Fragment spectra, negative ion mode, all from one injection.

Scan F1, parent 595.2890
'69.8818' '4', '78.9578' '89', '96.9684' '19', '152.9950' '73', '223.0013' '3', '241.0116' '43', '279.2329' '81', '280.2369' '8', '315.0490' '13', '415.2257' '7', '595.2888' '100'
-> [M-H]- of LPI 18:2, C27H49O12P (rule-based lipid annotation). Collision energy 27.5.
Peak formulas, by exact mass: 595.2888 precursor; 415.2257 C21H36O6P-; 315.0490 C9H16O10P-; 279.2329 C18H31O2-; 241.0116 C6H10O8P-

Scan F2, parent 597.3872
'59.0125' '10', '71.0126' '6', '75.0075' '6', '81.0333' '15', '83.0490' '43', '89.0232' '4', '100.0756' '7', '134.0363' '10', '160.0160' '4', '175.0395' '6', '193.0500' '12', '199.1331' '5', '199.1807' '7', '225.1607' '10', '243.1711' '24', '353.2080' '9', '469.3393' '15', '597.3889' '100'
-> Composition C30H53N4O8-; not identified further. Likely class: Fatty Acyls. Confidence 1.00. Collision energy 27.5.
Peak formulas, by exact mass: 597.3889 precursor; 469.3393 C24H45N4O5-; 353.2080 C18H29N2O5-; 243.1711 C12H23N2O3-; 225.1607 C12H21N2O2-; 193.0500 C8H7N3O3-•; 134.0363 C6H4N3O-; 81.0333 C3H3N3-•

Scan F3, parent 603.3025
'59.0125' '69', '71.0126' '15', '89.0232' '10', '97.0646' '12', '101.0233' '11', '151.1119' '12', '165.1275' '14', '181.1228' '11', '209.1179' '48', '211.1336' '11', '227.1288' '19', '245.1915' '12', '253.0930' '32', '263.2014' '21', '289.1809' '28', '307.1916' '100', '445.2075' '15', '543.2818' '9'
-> Composition C29H47O13-; not identified further. Confidence 0.96. Collision energy 27.5.
Peak formulas, by exact mass: 543.2818 C27H43O11- (loss of C2H4O2); 445.2075 C21H33O10-; 307.1916 C18H27O4-; 289.1809 C18H25O3-; 263.2014 C17H27O2-; 253.0930 C9H17O8-; 245.1915 C17H25O-; 227.1288 C12H19O4-; 211.1336 C12H19O3-; 209.1179 C12H17O3-

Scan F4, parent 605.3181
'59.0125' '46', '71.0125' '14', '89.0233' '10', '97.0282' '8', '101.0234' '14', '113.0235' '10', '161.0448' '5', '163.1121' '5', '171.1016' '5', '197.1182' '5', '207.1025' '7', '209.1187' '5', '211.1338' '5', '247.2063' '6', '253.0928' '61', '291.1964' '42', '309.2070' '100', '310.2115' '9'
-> Composition C29H49O13-; not identified further. Confidence 0.91. Collision energy 27.5.
Peak formulas, by exact mass: 309.2070 C18H29O4-; 291.1964 C18H27O3-; 253.0928 C9H17O8-; 247.2063 C17H27O-; 211.1338 C12H19O3-; 209.1187 C12H17O3-; 207.1025 C12H15O3-; 197.1182 C11H17O3-

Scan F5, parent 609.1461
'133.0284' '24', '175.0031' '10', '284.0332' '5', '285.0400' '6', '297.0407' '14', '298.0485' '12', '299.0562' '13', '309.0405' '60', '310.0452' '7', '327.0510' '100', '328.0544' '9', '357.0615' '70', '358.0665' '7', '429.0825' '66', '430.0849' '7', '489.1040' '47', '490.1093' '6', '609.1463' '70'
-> [M-H]- of C27H30O16; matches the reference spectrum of O=c1cc(-c2ccc(O)c(O)c2)oc2c(C3OC(CO)C(O)C(O)C3OC3OC(CO)C(O)C(O)C3O)c(O)cc(O)c12. Isomers are not excluded. Collision energy 27.5.
Peak formulas, by exact mass: 609.1463 precursor; 489.1040 C23H21O12-; 429.0825 C21H17O10-; 357.0615 C18H13O8-; 327.0510 C17H11O7-; 309.0405 C17H9O6-; 299.0562 C16H11O6-; 298.0485 C16H10O6-•; 297.0407 C16H9O6-

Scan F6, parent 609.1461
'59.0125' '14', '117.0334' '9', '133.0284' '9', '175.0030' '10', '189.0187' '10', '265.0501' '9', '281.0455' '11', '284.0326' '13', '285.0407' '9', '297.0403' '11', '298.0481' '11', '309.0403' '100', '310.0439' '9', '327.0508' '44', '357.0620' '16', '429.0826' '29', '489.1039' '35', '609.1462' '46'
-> C27H30O16, [M-H]-: O=c1cc(-c2ccc(O)c(O)c2)oc2c(C3OC(CO)C(O)C(O)C3OC3OC(CO)C(O)C(O)C3O)c(O)cc(O)c12 or an isomer (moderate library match). Collision energy 27.5.
Peak formulas, by exact mass: 609.1462 precursor; 489.1039 C23H21O12-; 429.0826 C21H17O10-; 357.0620 C18H13O8-; 327.0508 C17H11O7-; 309.0403 C17H9O6-; 298.0481 C16H10O6-•; 297.0403 C16H9O6-; 285.0407 C15H9O6-; 284.0326 C15H8O6-•; 281.0455 C16H9O5-

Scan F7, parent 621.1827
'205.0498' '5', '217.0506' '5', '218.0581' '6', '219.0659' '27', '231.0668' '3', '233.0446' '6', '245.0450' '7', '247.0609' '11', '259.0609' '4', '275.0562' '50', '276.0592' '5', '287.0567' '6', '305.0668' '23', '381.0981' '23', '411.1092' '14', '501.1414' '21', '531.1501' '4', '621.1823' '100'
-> Likely formula C29H34O15 ([M-H]-, ion C29H33O15-). Confidence 0.98. Collision energy 27.5.
Peak formulas, by exact mass: 621.1823 precursor; 501.1414 C25H25O11-; 411.1092 C22H19O8-; 381.0981 C21H17O7-; 305.0668 C15H13O7-; 287.0567 C15H11O6-; 275.0562 C14H11O6-; 259.0609 C14H11O5-; 247.0609 C13H11O5-; 231.0668 C13H11O4-; 219.0659 C12H11O4-; 218.0581 C12H10O4-•; 217.0506 C12H9O4-

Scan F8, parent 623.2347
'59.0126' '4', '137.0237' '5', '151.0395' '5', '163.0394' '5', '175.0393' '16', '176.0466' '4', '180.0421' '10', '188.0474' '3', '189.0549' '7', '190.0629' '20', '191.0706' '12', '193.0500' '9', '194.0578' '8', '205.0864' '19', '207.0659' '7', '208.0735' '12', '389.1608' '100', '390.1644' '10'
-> Formula C30H31F3N8O4 ([M-H]-), rings plus double bonds: 18. No structure assigned. Collision energy 27.5.
Peak formulas, by exact mass: 389.1608 C20H20F3N4O-

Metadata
Species named by the depositors: Artocarpus heterophyllus
Mass spectrometer: Q Exactive
Study: Reference metabolome of Artocarpus heterophyllus, several tissues, redundant spectra removed
